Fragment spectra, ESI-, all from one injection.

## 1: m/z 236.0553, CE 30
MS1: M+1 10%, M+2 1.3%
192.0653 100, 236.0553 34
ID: Likely formula C11H11NO5 ([M-H]-, ion C11H10NO5-). tR 313 s.
Annotated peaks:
  m/z 192.0653 C10H10NO3- (CO2 lost)
  m/z 236.0553 C11H10NO5- precursor

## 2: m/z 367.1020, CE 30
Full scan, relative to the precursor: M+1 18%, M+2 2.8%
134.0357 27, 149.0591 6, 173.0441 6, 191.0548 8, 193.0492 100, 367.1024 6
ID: 3-O-Feruloylquinic acid, C17H20O9, [M-H]-, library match (level 2). SMILES C1(O)C(O)CC(O)(C(=O)O)CC1OC(=O)C=Cc1ccc(O)c(OC)c1. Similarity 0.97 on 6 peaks. tR 353 s.
Annotated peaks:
  m/z 134.0357 C8H6O2-•
  m/z 149.0591 C9H9O2- (*C=Cc1ccc(O)c(OC)c1)
  m/z 173.0441 C7H9O5- (*C1CC(O)(C(=O)O)CC(O)C1O)
  m/z 191.0548 C7H11O6- quinate
  m/z 193.0492 C10H9O4- (*OC(=O)C=Cc1ccc(O)c(OC)c1)
  m/z 367.1024 C17H19O9- precursor

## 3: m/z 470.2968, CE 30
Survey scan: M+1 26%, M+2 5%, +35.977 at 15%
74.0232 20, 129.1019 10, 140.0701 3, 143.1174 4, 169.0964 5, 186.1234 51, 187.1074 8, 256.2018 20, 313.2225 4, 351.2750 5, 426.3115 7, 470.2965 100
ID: Likely formula C22H41N5O6 ([M-H]-, ion C22H40N5O6-). Likely class: Polypeptides. tR 360 s.
Annotated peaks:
  m/z 74.0232 C2H4NO2-
  m/z 129.1019 C6H13N2O-
  m/z 140.0701 C7H10NO2-
  m/z 143.1174 C7H15N2O-
  m/z 169.0964 C8H13N2O2-
  m/z 186.1234 C8H16N3O2-
  m/z 187.1074 C8H15N2O3-
  m/z 470.2965 C22H40N5O6- precursor

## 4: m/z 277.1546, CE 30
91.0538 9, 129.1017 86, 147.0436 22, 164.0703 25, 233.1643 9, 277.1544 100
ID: Ion formula C15H21N2O3-; adduct and structure open. Likely class: Carboxylic acids and derivatives. tR 379 s.
Annotated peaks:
  m/z 91.0538 C7H7-
  m/z 129.1017 C6H13N2O-
  m/z 147.0436 C9H7O2-
  m/z 164.0703 C9H10NO2-
  m/z 233.1643 C14H21N2O- (CO2 lost)
  m/z 277.1544 C15H21N2O3- precursor

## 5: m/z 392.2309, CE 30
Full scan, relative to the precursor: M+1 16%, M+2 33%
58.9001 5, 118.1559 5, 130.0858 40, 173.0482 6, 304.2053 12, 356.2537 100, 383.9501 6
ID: Likely formula C18H35N3O4 ([M+Cl]-, ion C18H35ClN3O4-). Another ion of the same compound would help confirm this. tR 338 s.
Annotated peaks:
  m/z 130.0858 C6H12NO2-
  m/z 356.2537 C18H34N3O4- (HCl lost)

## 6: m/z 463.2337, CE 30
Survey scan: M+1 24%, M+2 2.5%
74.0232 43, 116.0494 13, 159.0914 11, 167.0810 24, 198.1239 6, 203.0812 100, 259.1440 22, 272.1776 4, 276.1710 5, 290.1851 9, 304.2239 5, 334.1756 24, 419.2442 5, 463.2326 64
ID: Ion formula C26H31N4O4-; adduct and structure open. tR 337 s.
Annotated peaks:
  m/z 74.0232 C2H4NO2-
  m/z 116.0494 C8H6N-
  m/z 159.0914 C10H11N2-
  m/z 167.0810 C8H11N2O2-
  m/z 203.0812 C11H11N2O2-
  m/z 290.1851 C16H24N3O2-
  m/z 334.1756 C20H22N4O-•
  m/z 463.2326 C26H31N4O4- precursor

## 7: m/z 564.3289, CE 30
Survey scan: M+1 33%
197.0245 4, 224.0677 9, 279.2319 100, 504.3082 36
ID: Lipid: LPC 18:2 (C26H50NO7P, [M+HCOO]-). tR 336 s.
Annotated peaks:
  m/z 224.0677 C7H15NO5P-

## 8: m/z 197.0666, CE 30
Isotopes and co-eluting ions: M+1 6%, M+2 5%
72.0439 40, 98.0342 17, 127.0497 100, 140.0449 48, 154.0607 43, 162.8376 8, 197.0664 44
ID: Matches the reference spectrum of 5-Acetylamino-6-amino-3-methyluracil. Formula C7H10N4O3, ion [M-H]-, structure CC(=O)Nc1c(N)[nH]c(=O)n(C)c1=O. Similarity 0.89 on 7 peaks. tR 340 s.
Annotated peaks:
  m/z 72.0439 C3H6NO-
  m/z 98.0342 C3H4N3O- (C4H5NO2 lost)
  m/z 127.0497 C5H7N2O2- (C2H2N2O lost)
  m/z 140.0449 C5H6N3O2- (*c1c(N)[nH]c(=O)n(C)c1=O)
  m/z 154.0607 C6H8N3O2- (HNCO lost)
  m/z 197.0664 C7H9N4O3- precursor

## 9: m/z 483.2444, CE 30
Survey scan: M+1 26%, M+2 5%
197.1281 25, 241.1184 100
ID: Ion formula C22H35N4O8-; adduct and structure open. Likely class: Carboxylic acids and derivatives. Another ion of the same compound would help confirm this. tR 320 s.
Annotated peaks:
  m/z 197.1281 C10H17N2O2-
  m/z 241.1184 C14H15N3O-•

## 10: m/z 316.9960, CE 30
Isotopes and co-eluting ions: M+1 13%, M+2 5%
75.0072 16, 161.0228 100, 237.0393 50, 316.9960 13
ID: Likely formula C11H10O9S ([M-H]-, ion C11H9O9S-). tR 355 s.
Possible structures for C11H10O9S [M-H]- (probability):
  O=C(O)COC(=O)C=Cc1ccc(O)c(OS(=O)(=O)O)c1 (in silico), p=0.06
  O=C(O)COC(=O)C=Cc1ccc(OS(=O)(=O)O)c(O)c1 (in silico), p=0.05
  none of these, p=0.89
Annotated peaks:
  m/z 75.0072 C2H3O3-
  m/z 161.0228 C9H5O3-
  m/z 237.0393 C11H9O6- (SO3 lost)
  m/z 316.9960 C11H9O9S- precursor

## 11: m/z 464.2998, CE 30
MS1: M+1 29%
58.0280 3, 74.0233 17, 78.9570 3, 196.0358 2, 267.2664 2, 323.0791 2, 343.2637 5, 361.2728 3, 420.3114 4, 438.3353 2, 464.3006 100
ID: Unassigned. tR 339 s.

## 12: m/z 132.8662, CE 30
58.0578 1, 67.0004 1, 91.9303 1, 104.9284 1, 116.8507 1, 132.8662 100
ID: Not annotated. tR 370 s.

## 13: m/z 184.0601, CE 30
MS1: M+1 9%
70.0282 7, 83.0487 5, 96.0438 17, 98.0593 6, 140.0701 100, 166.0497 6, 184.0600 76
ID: Likely formula C8H11NO4 ([M-H]-, ion C8H10NO4-). tR 314 s.
Annotated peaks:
  m/z 70.0282 C3H4NO-
  m/z 83.0487 C5H7O-
  m/z 96.0438 C5H6NO- (C3H4O3 lost)
  m/z 98.0593 C5H8NO- (C3H2O3 lost)
  m/z 140.0701 C7H10NO2- (CO2 lost)
  m/z 166.0497 C8H8NO3- (H2O lost)
  m/z 184.0600 C8H10NO4- precursor

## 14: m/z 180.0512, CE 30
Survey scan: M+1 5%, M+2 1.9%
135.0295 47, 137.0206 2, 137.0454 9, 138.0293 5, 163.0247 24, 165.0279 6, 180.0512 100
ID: Likely formula C6H7N5O2 ([M-H]-, ion C6H6N5O2-). Likely class: Imidazopyrimidines. tR 366 s.
Possible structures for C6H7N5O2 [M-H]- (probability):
  2-imino-7-methyl-3H-purine-6,8-diol, Cn1c(=O)[nH]c2[nH]c(N)nc(=O)c21, p=0.22
  2-amino-9-methyl-1,7-dihydropurine-6,8-dione, Cn1c(=O)[nH]c2c(=O)[nH]c(N)nc21, p=0.19
  2-amino-3-methyl-7,9-dihydropurine-6,8-dione, Cn1c(N)nc(=O)c2[nH]c(=O)[nH]c21, p=0.08
  Cn1c(=O)[nH]c2c(N)[nH]c(=O)nc21, p=0.08
  2-amino-4a,5,7,8-tetrahydropteridine-4,6-dione, NC1=NC(=O)C2NC(=O)CNC2=N1, p=0.04
  none of these, p=0.39
Annotated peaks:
  m/z 135.0295 C5H3N4O- (CH3NO lost)
  m/z 137.0454 C5H5N4O- (HNCO lost)
  m/z 138.0293 C5H4N3O2- (CH2N2 lost)
  m/z 180.0512 C6H6N5O2- precursor

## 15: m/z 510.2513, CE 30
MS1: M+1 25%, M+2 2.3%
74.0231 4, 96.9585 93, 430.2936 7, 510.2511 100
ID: Likely formula C26H41NO7S ([M-H]-, ion C26H40NO7S-). Likely class: Steroids and steroid derivatives. tR 309 s.
Possible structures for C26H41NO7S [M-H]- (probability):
  CC(CCC(=O)NCC(=O)O)C1CCC2C3CC=C4CC(OS(=O)(=O)O)CCC4(C)C3CCC12C, p=0.49
  none of these, p=0.51
Annotated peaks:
  m/z 74.0231 C2H4NO2-
  m/z 96.9585 HO4S-
  m/z 430.2936 C26H40NO4- (SO3 lost)
  m/z 510.2511 C26H40NO7S- precursor

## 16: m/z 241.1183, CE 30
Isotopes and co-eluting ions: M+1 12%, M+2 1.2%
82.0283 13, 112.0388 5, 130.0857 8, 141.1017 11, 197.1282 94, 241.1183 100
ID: Ion formula C11H17N2O4-; adduct and structure open. Likely class: Carboxylic acids and derivatives. tR 319 s.
Annotated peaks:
  m/z 82.0283 C4H4NO-
  m/z 112.0388 C5H6NO2-
  m/z 130.0857 C6H12NO2-
  m/z 141.1017 C7H13N2O-
  m/z 197.1282 C10H17N2O2- (CO2 lost)
  m/z 241.1183 C11H17N2O4- precursor

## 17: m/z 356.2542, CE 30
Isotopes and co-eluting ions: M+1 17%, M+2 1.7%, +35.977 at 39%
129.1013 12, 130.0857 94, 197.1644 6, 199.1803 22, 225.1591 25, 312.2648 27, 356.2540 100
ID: Ion formula C18H34N3O4-; adduct and structure open. tR 337 s.
Annotated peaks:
  m/z 129.1013 C6H13N2O-
  m/z 130.0857 C6H12NO2-
  m/z 197.1644 C11H21N2O-
  m/z 199.1803 C11H23N2O-
  m/z 225.1591 C12H21N2O2-
  m/z 356.2540 C18H34N3O4- precursor

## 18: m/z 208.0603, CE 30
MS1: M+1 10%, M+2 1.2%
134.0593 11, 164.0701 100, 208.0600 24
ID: Likely formula C10H11NO4 ([M-H]-, ion C10H10NO4-). tR 306 s.
Annotated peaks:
  m/z 134.0593 C8H8NO- (C2H2O3 lost)
  m/z 164.0701 C9H10NO2- (CO2 lost)
  m/z 208.0600 C10H10NO4- precursor

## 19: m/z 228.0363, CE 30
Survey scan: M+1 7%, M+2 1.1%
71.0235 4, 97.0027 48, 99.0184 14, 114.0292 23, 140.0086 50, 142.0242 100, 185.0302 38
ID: Tentative composition C6H6N5O5-. tR 363 s.
Annotated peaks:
  m/z 71.0235 C2H3N2O-
  m/z 97.0027 C3HN2O2-
  m/z 99.0184 C3H3N2O2-
  m/z 114.0292 C3H4N3O2-
  m/z 140.0086 C4H2N3O3- (C2H4N2O2 lost)
  m/z 142.0242 C4H4N3O3- (C2H2N2O2 lost)
  m/z 185.0302 C5H5N4O4- (HNCO lost)

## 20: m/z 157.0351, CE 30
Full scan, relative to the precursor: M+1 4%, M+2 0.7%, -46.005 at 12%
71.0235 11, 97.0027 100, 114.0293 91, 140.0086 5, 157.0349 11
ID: [M-H]- of Allantoin (C4H6N4O3); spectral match. NC(=O)NC1NC(=O)NC1=O Alternative with the same formula: allantonin (NC(=O)Nc1[nH]c(=O)[nH]c1O). Compound class: Organoheterocyclic compounds / Azoles. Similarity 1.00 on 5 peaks. tR 350 s.
Annotated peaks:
  m/z 71.0235 C2H3N2O- (C2H2N2O2 lost)
  m/z 97.0027 C3HN2O2- (CH4N2O lost)
  m/z 114.0293 C3H4N3O2- (HNCO lost)
  m/z 140.0086 C4H2N3O3- (NH3 lost)
  m/z 157.0349 C4H5N4O3- precursor

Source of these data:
Sample origin: Homo sapiens
Mass spectrometer: Thermo Q Exactive Plus Orbitrap
This injection: time: time point 15; material: jejunum lumen supernatant; method: HILIC, negative mode; factor: Time point 15
Project: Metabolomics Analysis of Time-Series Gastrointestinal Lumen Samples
